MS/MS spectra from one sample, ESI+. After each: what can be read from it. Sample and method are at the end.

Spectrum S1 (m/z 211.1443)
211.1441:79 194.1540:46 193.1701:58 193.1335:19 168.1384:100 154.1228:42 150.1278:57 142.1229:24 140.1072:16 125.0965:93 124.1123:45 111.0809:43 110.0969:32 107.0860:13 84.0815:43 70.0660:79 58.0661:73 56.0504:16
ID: Ion formula C11H19N2O2+; adduct and structure open. Elutes at 331 s. Energy setting: 40.
Peaks:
56.0504 = C3H6N+
58.0661 = C3H8N+
70.0660 = C4H8N+
84.0815 = C5H10N+
107.0860 = C8H11+
110.0969 = C7H12N+
111.0809 = C7H11O+
124.1123 = C8H14N+
125.0965 = C8H13O+
140.1072 = C8H14NO+
142.1229 = C8H16NO+
150.1278 = C10H16N+
154.1228 = C9H16NO+
168.1384 = C10H18NO+
211.1441 = precursor

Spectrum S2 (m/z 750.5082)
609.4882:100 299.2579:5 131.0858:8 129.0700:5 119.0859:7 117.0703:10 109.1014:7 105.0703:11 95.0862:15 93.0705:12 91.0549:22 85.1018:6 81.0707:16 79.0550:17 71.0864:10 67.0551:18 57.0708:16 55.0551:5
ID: phosphatidylethanolamine; PE 37:6; C42H72NO8P; [M+H]+. Elutes at 331 s. Energy setting: 40.
Peaks:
55.0551 = C4H7+
57.0708 = C4H9+
67.0551 = C5H7+
71.0864 = C5H11+
79.0550 = C6H7+
81.0707 = C6H9+
85.1018 = C6H13+
91.0549 = C7H7+
93.0705 = C7H9+
95.0862 = C7H11+
105.0703 = C8H9+
109.1014 = C8H13+
117.0703 = C9H9+
119.0859 = C9H11+
129.0700 = C10H9+
131.0858 = C10H11+

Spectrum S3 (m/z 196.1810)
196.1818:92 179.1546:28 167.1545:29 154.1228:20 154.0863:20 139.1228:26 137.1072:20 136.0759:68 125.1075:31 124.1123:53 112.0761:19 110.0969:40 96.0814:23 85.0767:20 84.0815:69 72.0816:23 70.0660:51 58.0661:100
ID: Ion formula C11H22N3+; adduct and structure open. Elutes at 332 s. Energy setting: 40.
Peaks:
58.0661 = C3H8N+
70.0660 = C4H8N+
72.0816 = C4H10N+
84.0815 = C5H10N+
85.0767 = C4H9N2+
96.0814 = C6H10N+
110.0969 = C7H12N+
124.1123 = C8H14N+
125.1075 = C7H13N2+
137.1072 = C8H13N2+
139.1228 = C8H15N2+
167.1545 = C10H19N2+
179.1546 = C11H19N2+
196.1818 = precursor

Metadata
Sample origin: Mus musculus
Instrument: Thermo Q Exactive Plus Orbitrap
Material: heart
Time: 8 weeks post-surgery
Genotype: Fgf21 floxed control (wild type)
Treatment: sham surgery (control)
Method: positive ion mode, reversed phase C18
Sample metadata: surgery: Sham
Dataset: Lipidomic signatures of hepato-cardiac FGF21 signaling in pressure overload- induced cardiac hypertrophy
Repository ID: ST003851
